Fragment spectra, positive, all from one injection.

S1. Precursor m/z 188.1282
57.0341	7	C3H5O+
69.0705	46	C5H9+
71.0862	100	C5H11+
84.0447	3
88.1126	48	C5H14N+
101.0237	14	C4H5O3+ loss of C5H13N
114.0917	78	C6H12NO+ loss of C3H6O2
119.0342	10
149.0452	5
156.1020	38	C8H14NO2+ loss of CH4O
160.0753	3
167.0554	14
170.1183	2
174.1125	20	C8H16NO3+ loss of CH2
188.1283	63	C9H18NO3+ (precursor)
What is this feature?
Ion C9H18NO3+, likely [M+H]+ of C9H17NO3; structure open. (p = 0.96). RT 4.6 min.

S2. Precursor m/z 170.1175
55.0185	8	C3H3O+
55.0549	45	C4H7+
57.0706	15
67.0549	27	C5H7+
69.0341	9	C4H5O+
69.0705	8	C5H9+
79.0548	38	C6H7+ loss of C3H9NO2
81.0704	15	C6H9+ loss of C3H7NO2
83.0861	79	C6H11+ loss of C3H5NO2
86.0606	15	C4H8NO+ loss of C5H8O
93.0703	19	C7H9+ loss of C2H7NO2
97.1016	100	C7H13+ loss of C2H3NO2
100.0761	8
100.1124	14	C6H14N+ loss of C3H2O2
107.0858	78	C8H11+ loss of CH5NO2
109.1015	10
124.1122	40	C8H14N+ loss of CH2O2
125.0962	77	C8H13O+ loss of CH3NO
135.0805	29	C9H11O+ loss of H2O + NH3
142.1227	24
153.0909	12
170.1176	36	C9H16NO2+ (precursor)
What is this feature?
Level 3: related to the [M+H-H2O]+ ion of Azelaic acid, O=C(O)CCCCCCCC(=O)O, with +HN -O (-0.9840 Da). 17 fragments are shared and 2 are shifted. Ion formula C9H16NO2+. Treat the relationship as a lead only. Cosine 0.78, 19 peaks. RT 4.8 min.

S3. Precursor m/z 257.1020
55.0186	25	C3H3O+
93.0704	35	C7H9+
119.0492	20	C8H7O+
121.0650	85	C8H9O+
123.0443	18	C7H7O2+
137.0598	76	C8H9O2+
147.0442	43	C9H7O2+
149.0598	23	C9H9O2+
151.0755	38	C9H11O2+
155.0858	22
165.0549	100	C9H9O3+ loss of C3H8O3
169.1008	39
175.0388	25	C10H7O3+ loss of C2H10O3
179.0703	45	C10H11O3+ loss of C2H6O3
183.1169	20
193.0496	90	C10H9O4+ loss of C2H8O2
197.0804	26	C10H13O4+ loss of C2H4O2
197.0991	37
197.1336	22
207.0656	30	C11H11O4+ loss of CH6O2
211.1112	24
225.0741	36
Which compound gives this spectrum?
Ion C12H17O6+, likely [M+H]+ of C12H16O6; structure open. (p = 0.94). RT 4.7 min.

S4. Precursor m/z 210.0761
136.0394	6	C7H6NO2+ loss of C3H6O2
150.0541	2
154.0499	100	C7H8NO3+ loss of C3H4O
196.0605	30	C9H10NO4+ loss of CH2
210.0762	29	C10H12NO4+ (precursor)
What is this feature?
The ion is C10H12NO4+. (p = 1.00). RT 4.9 min.

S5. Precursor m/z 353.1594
59.0498	100	C3H7O+
74.0971	30
119.0857	28	C9H11+
159.0806	35	C11H11O+
173.0958	42	C12H13O+
175.0752	30	C11H11O2+
187.0757	41	C12H11O2+
187.1119	34	C13H15O+
189.0904	32	C12H13O2+
201.0908	39	C13H13O2+
205.0845	30
215.0706	35
215.1067	44	C14H15O2+
229.0867	30
229.1223	33	C15H17O2+
233.0788	40
233.1165	34
243.1006	27
247.0943	35
257.1172	32	C16H17O3+ loss of C2H8O4
275.0972	30
275.1238	32
What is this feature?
The ion is C18H25O7+. (p = 0.92). RT 4.8 min.

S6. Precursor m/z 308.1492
111.0440	4
138.0913	10	C8H12NO+
139.0387	6	C7H7O3+
150.0914	60	C9H12NO+
153.0544	7	C8H9O3+
188.0720	3
188.1070	3
202.0880	4
202.1222	13	C13H16NO+
216.1030	3
220.0973	4
230.1174	20	C14H16NO2+ loss of C2H6O3
234.0769	4
234.1136	4	C13H16NO3+ loss of C3H6O2
248.0962	7
248.1277	8	C14H18NO3+ loss of C2H4O2
258.1125	100	C15H16NO3+ loss of CH6O2
262.1443	7	C15H20NO3+ loss of CH2O2
276.0893	4
276.1231	36	C15H18NO4+ loss of CH4O
290.1405	4
308.1494	47	C16H22NO5+ (precursor)
Which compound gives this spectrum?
Ion C16H22NO5+, likely [M+H]+ of C16H21NO5; structure open. (p = 0.90). RT 5.0 min.

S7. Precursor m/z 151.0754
67.0549	7	C5H7+ loss of C4H4O2
79.0548	7	C6H7+ loss of C3H4O2
81.0704	7	C6H9+ loss of C3H2O2
91.0547	4	C7H7+ loss of C2H4O2
93.0702	3
95.0496	4
95.0860	21	C7H11+ loss of C2O2
105.0702	30	C8H9+ loss of CH2O2
107.0858	3
109.0651	4
123.0806	100	C8H11O+ loss of CO
133.0649	5	C9H9O+ loss of H2O
151.0755	15	C9H11O2+ (precursor)
Best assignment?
The ion is C9H11O2+. (p = 1.00). RT 4.9 min.

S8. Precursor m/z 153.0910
55.0185	9	C3H3O+ loss of C6H10O
55.0549	25	C4H7+ loss of C5H6O2
57.0342	6	C3H5O+ loss of C6H8O
67.0549	14	C5H7+ loss of C4H6O2
69.0706	6	C5H9+ loss of C4H4O2
79.0548	86	C6H7+ loss of C3H6O2
80.0581	5
81.0704	25	C6H9+ loss of C3H4O2
83.0497	7	C5H7O+ loss of C4H6O
91.0547	8	C7H7+ loss of C2H6O2
93.0703	25	C7H9+ loss of C2H4O2
95.0495	6	C6H7O+ loss of C3H6O
97.1016	14	C7H13+ loss of C2O2
107.0858	100	C8H11+ loss of CH2O2
109.0651	8	C7H9O+ loss of C2H4O
111.0443	46	C6H7O2+ loss of C3H6
111.0807	20	C7H11O+ loss of C2H2O
117.0701	6	C9H9+ loss of 2 H2O
125.0600	6	C7H9O2+ loss of C2H4
125.0962	90	C8H13O+ loss of CO
135.0805	40	C9H11O+ loss of H2O
153.0910	66	C9H13O2+ (precursor)
Identity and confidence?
The ion is C9H13O2+. May be an in-source fragment. (p = 1.00). RT 4.8 min.

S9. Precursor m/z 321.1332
134.0964	49
145.1012	41	C11H13+
147.0803	35	C10H11O+
157.1012	51	C12H13+
159.0805	59	C11H11O+
159.1171	37	C12H15+
171.1166	33	C13H15+
173.0963	73	C12H13O+
187.0752	57	C12H11O2+
187.1120	69	C13H15O+
201.0908	100	C13H13O2+
215.0700	41	C13H11O3+
215.1064	73	C14H15O2+
219.1012	37	C13H15O3+
229.0847	41
229.1216	43
233.1177	46	C14H17O3+ loss of C3H4O3
243.1017	73	C15H15O3+ loss of C2H6O3
261.1148	57
275.1285	36	C16H19O4+ loss of CH2O2
289.1120	41
321.1349	81	C17H21O6+ (precursor)
Which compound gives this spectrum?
The ion is C17H21O6+. (p = 1.00). RT 4.7 min.

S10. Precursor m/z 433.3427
57.0704	4	C4H9+
69.0705	12	C5H9+
70.0659	6	C4H8N+
74.0970	19	C4H12N+
81.0702	3
84.0814	45	C5H10N+
95.0858	3
105.0701	4
114.0917	33	C6H12NO+
119.0857	4
121.0649	3
131.1180	10	C6H15N2O+
133.1016	9	C10H13+
143.1180	100	C7H15N2O+
147.1169	3
189.1640	9	C14H21+
225.0911	3
239.1068	4
253.1214	3
267.1016	3
365.2796	30	C21H37N2O3+ loss of C5H8
433.3420	48	C26H45N2O3+ (precursor)
What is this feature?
The ion is C26H45N2O3+. (p = 0.97). RT 5.0 min.

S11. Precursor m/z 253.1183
121.0763	1
133.0760	5	C8H9N2+
134.0839	3
145.0761	2	C9H9N2+
147.0553	5	C8H7N2O+
161.0709	51	C9H9N2O+ loss of C3H8O3
162.0786	1
189.0659	10	C10H9N2O2+ loss of C2H8O2
193.0976	20	C10H13N2O2+ loss of C2H4O2
194.1050	19	C10H14N2O2+•
221.0922	22	C11H13N2O3+ loss of CH4O
253.1181	100	C12H17N2O4+ (precursor)
Annotation?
The ion is C12H17N2O4+. (p = 1.00). RT 4.8 min.

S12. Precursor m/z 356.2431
56.0502	24	C3H6N+
74.0970	75	C4H12N+
82.0656	8	C5H8N+
93.0705	12	C7H9+
95.0494	13	C6H7O+
95.0861	29	C7H11+
107.0859	9	C8H11+
116.0710	27	C5H10NO2+
121.1012	9	C9H13+
123.0808	14	C8H11O+
124.1123	8	C8H14N+
133.1013	10	C10H13+
138.0919	10	C8H12NO+
151.0755	11	C9H11O2+
159.1173	9	C12H15+
170.1177	15	C9H16NO2+
218.1532	14
250.0901	8
250.1801	33	C15H24NO2+
268.1907	64	C15H26NO3+ loss of C4H8O2
338.2336	60	C19H32NO4+ loss of H2O
356.2445	100	C19H34NO5+ (precursor)
What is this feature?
Ion C19H34NO5+, likely [M+H]+ of C19H33NO5; structure open. (p = 0.71). RT 4.6 min.

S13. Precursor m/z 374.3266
56.0500	5	C3H6N+
57.0706	10	C4H9+
67.0548	6	C5H7+
74.0970	100	C4H12N+
79.0548	6	C6H7+
81.0703	14	C6H9+
93.0702	12	C7H9+
95.0862	11	C7H11+
105.0704	5	C8H9+
107.0856	7	C8H11+
109.1014	7	C8H13+
119.0859	6	C9H11+
121.1015	6	C9H13+
135.1167	7	C10H15+
147.1173	5	C11H15+
149.1323	5	C11H17+
236.1640	5
279.1231	5
320.2951	14	C21H38NO+ loss of 3 H2O
338.3047	20
356.3148	15
374.3272	5	C21H44NO4+ (precursor)
What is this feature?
Ion C21H44NO4+, likely [M+H]+ of C21H43NO4; structure open. (p = 0.95). RT 4.7 min.

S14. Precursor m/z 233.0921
55.0186	1
87.0446	27	C4H7O2+
131.0859	2
145.0650	2
145.1010	2
147.0554	62	C8H7N2O+ loss of C4H6O2
159.0807	2
159.1168	2
161.0712	8	C9H9N2O+ loss of C3H4O2
173.0594	2
173.0963	4
173.1328	1
187.1116	2
201.0674	5
233.0923	100	C12H13N2O3+ (precursor)
Identity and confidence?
Ion C12H13N2O3+, likely [M+H]+ of C12H12N2O3; structure open. (p = 0.96). RT 4.6 min.
Chance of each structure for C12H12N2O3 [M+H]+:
methyl 3-(4-oxoquinazolin-3-yl)propanoate, COC(=O)CCn1cnc2ccccc2c1=O (23%)
not listed (77%)

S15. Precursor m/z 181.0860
55.0185	2	C3H3O+
67.0549	3	C5H7+
69.0342	3	C4H5O+
79.0548	8	C6H7+
81.0704	2	C6H9+
91.0548	4	C7H7+ loss of C3H6O3
93.0704	14	C7H9+ loss of C3H4O3
107.0495	2	C7H7O+ loss of C3H6O2
107.0859	41	C8H11+ loss of C2H2O3
109.0650	2	C7H9O+ loss of C3H4O2
109.1015	15
111.0807	2
117.0701	40	C9H9+ loss of CH2O2 + H2O
121.0650	12	C8H9O+ loss of C2H4O2
121.1013	6
125.0963	4
135.0805	100	C9H11O+ loss of CH2O2
139.0755	3
149.0600	3
153.0911	13	C9H13O2+ loss of CO
163.0754	16	C10H11O2+ loss of H2O
181.0859	38	C10H13O3+ (precursor)
Annotation?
Level 3: related to the [M+H]+ ion of Terrein, CCCC1CC(=O)C(=O)C1=O, with +C2H2 (+26.0157 Da). (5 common, 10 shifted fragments) That gives C10H12O3 ([M+H]+). The formula is firmer than the structure. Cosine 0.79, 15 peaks. RT 5.1 min.

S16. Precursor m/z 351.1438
143.0853	39	C11H11+
157.1012	48	C12H13+
171.1170	39	C13H15+
173.0967	47	C12H13O+
185.0963	65	C13H13O+
187.1117	39	C13H15O+
189.0913	51	C12H13O2+
199.0762	42	C13H11O2+
199.1111	48
203.0704	43	C12H11O3+
203.1059	41
213.0910	48	C14H13O2+
217.0852	42
217.1221	41	C14H17O2+
227.1066	50	C15H15O2+
231.1010	58
245.1179	74	C15H17O3+
259.0987	45
273.1127	67	C16H17O4+ loss of C2H6O3
287.1281	39	C17H19O4+ loss of CH2O2 + H2O
291.1252	48
351.1457	100	C18H23O7+ (precursor)
Best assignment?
Ion C18H23O7+, likely [M+H]+ of C18H22O7; structure open. (p = 0.94). RT 4.7 min.

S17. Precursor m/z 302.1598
55.0186	3
69.0341	63	C4H5O+
69.0706	11	C5H9+
74.0971	3
84.0449	87	C4H6NO+
85.0289	3
87.0446	15	C4H7O2+
97.0652	30	C6H9O+
102.0554	100	C4H8NO2+
103.0393	3
107.0856	3
120.0656	5	C4H10NO3+
130.0501	3
146.0448	6	C5H8NO4+
152.1074	4
180.1022	6	C10H14NO2+
198.1126	22	C10H16NO3+
207.1022	2
216.1235	13	C10H18NO4+ loss of C4H6O2
217.9327	6
242.0849	4
302.1613	10	C14H24NO6+ (precursor)
What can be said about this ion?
Ion C14H24NO6+, likely [M+H]+ of C14H23NO6; structure open. (p = 0.90). RT 5.0 min.

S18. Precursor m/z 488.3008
57.0706	6	C4H9+
59.0499	7	C3H7O+
74.0971	69	C4H12N+
87.0442	3
89.0602	7
101.0601	2
117.0552	13	C5H9O3+
133.0860	2
163.0750	4
178.1589	5	C12H20N+
232.1694	7	C15H22NO+
264.1951	13
470.2901	100	C28H40NO5+ loss of H2O
488.2959	9	C28H42NO6+ (precursor)
Annotation?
The ion is C28H42NO6+. (p = 0.97). RT 4.7 min.

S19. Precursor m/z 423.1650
61.0291	17	C2H5O2+
71.0135	14	C3H3O2+
74.0971	34
103.0395	100	C4H7O3+
109.0654	13	C7H9O+
113.0237	55	C5H5O3+
131.0338	24	C5H7O4+
159.0805	15	C11H11O+
173.0966	13	C12H13O+
185.0967	15	C13H13O+
215.1073	14	C14H15O2+
229.1228	14	C15H17O2+
239.1069	19	C16H15O2+
241.1227	13	C16H17O2+
257.0814	14	C15H13O4+
257.1177	16	C16H17O3+
271.0977	15	C16H15O4+
285.1128	21	C17H17O4+
317.1397	13	C18H21O5+
327.1239	15	C19H19O5+ loss of C2H8O4
331.1199	13
345.1353	20
What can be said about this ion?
Ion C21H27O9+, likely [M+H]+ of C21H26O9; structure open. (p = 0.92). RT 5.1 min.

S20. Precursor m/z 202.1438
55.0549	14	C4H7+
67.0549	9	C5H7+
69.0341	4	C4H5O+
69.0705	2
79.0548	8	C6H7+
81.0705	5	C6H9+
83.0861	24	C6H11+
86.0606	2
93.0704	7	C7H9+
97.1016	53	C7H13+
100.1124	2
107.0859	35	C8H11+ loss of C2H9NO3
109.1016	3
124.1123	12	C8H14N+ loss of C2H6O3
125.0963	65	C8H13O+ loss of C2H7NO2
135.0806	28	C9H11O+ loss of CH9NO2
142.1228	18	C8H16NO+ loss of C2H4O2
152.1070	9	C9H14NO+ loss of CH6O2
153.0910	22	C9H13O2+ loss of CH7NO
157.1221	3
170.1176	100	C9H16NO2+ loss of CH4O
171.1017	4
What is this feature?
Ion C10H20NO3+, likely [M+H]+ of C10H19NO3; structure open. (p = 0.99). RT 4.8 min.
Chance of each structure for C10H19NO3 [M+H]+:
methyl 9-amino-9-oxononanoate, COC(=O)CCCCCCCC(N)=O (42%)
10-amino-10-oxodecanoic acid, NC(=O)CCCCCCCCC(=O)O (3%)
8-amino-3,6-dimethyl-8-oxooctanoic acid, CC(CCC(C)CC(=O)O)CC(N)=O (3%)
not listed (52%)

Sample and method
Source given for the study: environmental samples
MS platform: Q Exactive HF
Preparation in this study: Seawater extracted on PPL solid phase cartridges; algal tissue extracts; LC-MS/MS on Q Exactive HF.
Extract: PPL solid phase extraction
Material: seawater dissolved organic matter
Setting: kelp forest site 1
Water position: Benthos
Title: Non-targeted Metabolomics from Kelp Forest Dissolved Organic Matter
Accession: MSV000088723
